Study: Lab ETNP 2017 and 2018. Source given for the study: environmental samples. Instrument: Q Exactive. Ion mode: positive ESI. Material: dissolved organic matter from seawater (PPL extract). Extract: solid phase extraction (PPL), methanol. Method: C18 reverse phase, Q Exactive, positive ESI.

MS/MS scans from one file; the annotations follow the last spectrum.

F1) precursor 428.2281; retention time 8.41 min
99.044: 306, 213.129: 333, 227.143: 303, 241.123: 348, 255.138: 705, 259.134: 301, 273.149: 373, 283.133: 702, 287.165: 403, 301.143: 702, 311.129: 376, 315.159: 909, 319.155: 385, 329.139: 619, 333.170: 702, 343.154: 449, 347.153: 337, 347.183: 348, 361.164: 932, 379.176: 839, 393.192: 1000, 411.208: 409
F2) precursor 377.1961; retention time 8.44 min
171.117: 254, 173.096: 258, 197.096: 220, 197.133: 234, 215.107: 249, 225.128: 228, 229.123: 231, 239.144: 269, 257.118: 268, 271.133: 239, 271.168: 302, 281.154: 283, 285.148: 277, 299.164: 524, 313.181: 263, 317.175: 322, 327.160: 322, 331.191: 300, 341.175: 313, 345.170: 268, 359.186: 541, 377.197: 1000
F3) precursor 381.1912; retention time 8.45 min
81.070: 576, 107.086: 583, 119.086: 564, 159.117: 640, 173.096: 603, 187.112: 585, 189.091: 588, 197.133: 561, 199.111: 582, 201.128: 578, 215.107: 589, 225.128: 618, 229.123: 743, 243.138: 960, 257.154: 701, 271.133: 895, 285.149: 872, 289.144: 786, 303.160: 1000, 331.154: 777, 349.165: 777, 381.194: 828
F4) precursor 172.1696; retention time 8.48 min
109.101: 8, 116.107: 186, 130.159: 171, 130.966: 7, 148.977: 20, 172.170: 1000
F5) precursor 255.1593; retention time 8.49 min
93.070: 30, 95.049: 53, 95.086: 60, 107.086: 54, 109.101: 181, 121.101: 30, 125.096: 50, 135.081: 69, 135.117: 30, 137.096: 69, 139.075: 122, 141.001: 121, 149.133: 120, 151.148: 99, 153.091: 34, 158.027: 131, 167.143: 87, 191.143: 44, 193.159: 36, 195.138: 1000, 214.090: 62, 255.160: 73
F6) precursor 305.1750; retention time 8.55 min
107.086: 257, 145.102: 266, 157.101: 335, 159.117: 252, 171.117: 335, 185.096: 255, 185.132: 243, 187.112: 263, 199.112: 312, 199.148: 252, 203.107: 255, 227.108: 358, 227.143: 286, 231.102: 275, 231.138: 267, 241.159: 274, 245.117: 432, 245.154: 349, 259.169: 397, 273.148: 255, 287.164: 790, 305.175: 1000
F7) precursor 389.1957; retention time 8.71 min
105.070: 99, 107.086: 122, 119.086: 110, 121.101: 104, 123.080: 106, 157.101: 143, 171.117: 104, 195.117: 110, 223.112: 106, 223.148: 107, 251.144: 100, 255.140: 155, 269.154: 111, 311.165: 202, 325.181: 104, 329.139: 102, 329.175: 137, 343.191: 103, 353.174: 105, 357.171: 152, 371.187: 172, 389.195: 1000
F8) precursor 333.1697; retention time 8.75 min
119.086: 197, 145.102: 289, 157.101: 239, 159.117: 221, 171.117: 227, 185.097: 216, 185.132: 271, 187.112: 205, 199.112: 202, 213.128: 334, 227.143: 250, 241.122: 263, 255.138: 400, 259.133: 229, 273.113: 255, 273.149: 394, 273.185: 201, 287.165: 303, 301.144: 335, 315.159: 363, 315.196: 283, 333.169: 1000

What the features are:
F1 (428.2281): Likely formula C21H30O8 ([M+NH4]+, ion C21H34NO8+). Estimated probability 0.97.
Annotated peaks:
- 393.192 C21H29O7+ loss of H2O + NH3
- 379.176 C20H27O7+ loss of CH7NO
- 361.164 C20H25O6+ loss of CH9NO2
- 343.154 C20H23O5+ loss of CH11NO3
- 333.170 C19H25O5+ loss of C2H9NO3
- 329.139 C19H21O5+ loss of C2H13NO3
- 319.155 C18H23O5+
- 315.159 C19H23O4+
- 311.129 C19H19O4+
- 301.143 C18H21O4+
- 287.165 C18H23O3+
- 283.133 C18H19O3+
- 227.143 C16H19O+
- 213.129 C15H17O+
- 99.044 C5H7O2+
F2 (377.1961): The ion is C21H29O6+. Estimated probability 1.00.
Annotated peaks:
- 377.197 precursor
- 359.186 C21H27O5+ loss of H2O
- 345.170 C20H25O5+ loss of CH4O
- 341.175 C21H25O4+ loss of 2 H2O
- 331.191 C20H27O4+ loss of CH2O2
- 327.160 C20H23O4+ loss of CH6O2
- 317.175 C19H25O4+ loss of C2H4O2
- 313.181 C20H25O3+ loss of CH2O2 + H2O
- 299.164 C19H23O3+ loss of C2H6O3
- 285.148 C18H21O3+ loss of C3H8O3
- 281.154 C19H21O2+ loss of C2H8O4
- 271.133 C17H19O3+
- 257.118 C16H17O3+
- 239.144 C17H19O+
- 229.123 C15H17O2+
- 225.128 C16H17O+
- 215.107 C14H15O2+
- 197.133 C15H17+
- 197.096 C14H13O+
- 171.117 C13H15+
F3 (381.1912): Likely formula C20H28O7 ([M+H]+, ion C20H29O7+). Estimated probability 0.92.
Annotated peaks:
- 381.194 precursor
- 349.165 C19H25O6+ loss of CH4O
- 331.154 C19H23O5+ loss of CH6O2
- 303.160 C18H23O4+ loss of C2H6O3
- 289.144 C17H21O4+ loss of C3H8O3
- 285.149 C18H21O3+ loss of C2H8O4
- 271.133 C17H19O3+
- 257.154 C17H21O2+
- 243.138 C16H19O2+
- 229.123 C15H17O2+
- 215.107 C14H15O2+
- 201.128 C14H17O+
- 199.111 C14H15O+
- 197.133 C15H17+
- 189.091 C12H13O2+
- 187.112 C13H15O+
- 159.117 C12H15+
- 119.086 C9H11+
- 107.086 C8H11+
- 81.070 C6H9+
F4 (172.1696): Likely formula C10H21NO ([M+H]+, ion C10H22NO+).
Annotated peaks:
- 172.170 precursor
- 130.159 C8H20N+ loss of C2H2O
- 116.107 C6H14NO+ loss of C4H8
- 109.101 C8H13+ loss of C2H9NO
Possible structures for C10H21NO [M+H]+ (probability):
- N,N-Dibutylacetamide, CCCCN(CCCC)C(C)=O: 0.17
- other: 0.83
F5 (255.1593): The ion is C14H23O4+. Estimated probability 0.99.
Annotated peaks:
- 255.160 precursor
- 195.138 C12H19O2+ loss of C2H4O2
- 191.143 C13H19O+ loss of CH2O2 + H2O
- 167.143 C11H19O+ loss of C3H4O3
- 151.148 C11H19+
- 149.133 C11H17+
- 139.075 C8H11O2+
- 137.096 C9H13O+
- 135.081 C9H11O+
- 125.096 C8H13O+
- 109.101 C8H13+
- 107.086 C8H11+
- 95.086 C7H11+
- 95.049 C6H7O+
F6 (305.1750): The ion is C18H25O4+. Estimated probability 0.99.
Annotated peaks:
- 305.175 precursor
- 287.164 C18H23O3+ loss of H2O
- 273.148 C17H21O3+ loss of CH4O
- 259.169 C17H23O2+ loss of CH2O2
- 245.154 C16H21O2+ loss of C2H4O2
- 245.117 C15H17O3+ loss of C3H8O
- 241.159 C17H21O+ loss of CH2O2 + H2O
- 231.138 C15H19O2+ loss of C3H6O2
- 231.102 C14H15O3+ loss of C4H10O
- 227.143 C16H19O+ loss of C2H6O3
- 227.108 C15H15O2+ loss of C3H10O2
- 203.107 C13H15O2+
- 199.148 C15H19+
- 199.112 C14H15O+
- 187.112 C13H15O+
- 185.132 C14H17+
- 185.096 C13H13O+
- 171.117 C13H15+
- 159.117 C12H15+
- 157.101 C12H13+
- 145.102 C11H13+
- 107.086 C8H11+
F7 (389.1957): The ion is C22H29O6+. Class: Prenol lipids. Estimated probability 1.00.
Annotated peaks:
- 389.195 precursor
- 357.171 C21H25O5+ loss of CH4O
- 353.174 C22H25O4+ loss of 2 H2O
- 343.191 C21H27O4+ loss of CH2O2
- 329.175 C20H25O4+ loss of C2H4O2
- 329.139 C19H21O5+ loss of C3H8O
- 325.181 C21H25O3+ loss of CH2O2 + H2O
- 311.165 C20H23O3+ loss of C2H6O3
- 269.154 C18H21O2+
- 251.144 C18H19O+
- 223.148 C17H19+
- 223.112 C16H15O+
- 195.117 C15H15+
- 171.117 C13H15+
- 157.101 C12H13+
- 123.080 C8H11O+
- 121.101 C9H13+
- 119.086 C9H11+
- 107.086 C8H11+
- 105.070 C8H9+
F8 (333.1697): The ion is C19H25O5+.
Annotated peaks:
- 333.169 precursor
- 315.159 C19H23O4+ loss of H2O
- 301.144 C18H21O4+ loss of CH4O
- 287.165 C18H23O3+ loss of CH2O2
- 273.149 C17H21O3+ loss of C2H4O2
- 273.113 C16H17O4+ loss of C3H8O
- 259.133 C16H19O3+ loss of C3H6O2
- 255.138 C17H19O2+ loss of C2H6O3
- 241.122 C16H17O2+ loss of C3H8O3
- 227.143 C16H19O+
- 213.128 C15H17O+
- 199.112 C14H15O+
- 187.112 C13H15O+
- 185.132 C14H17+
- 185.097 C13H13O+
- 171.117 C13H15+
- 159.117 C12H15+
- 157.101 C12H13+
- 145.102 C11H13+
- 119.086 C9H11+
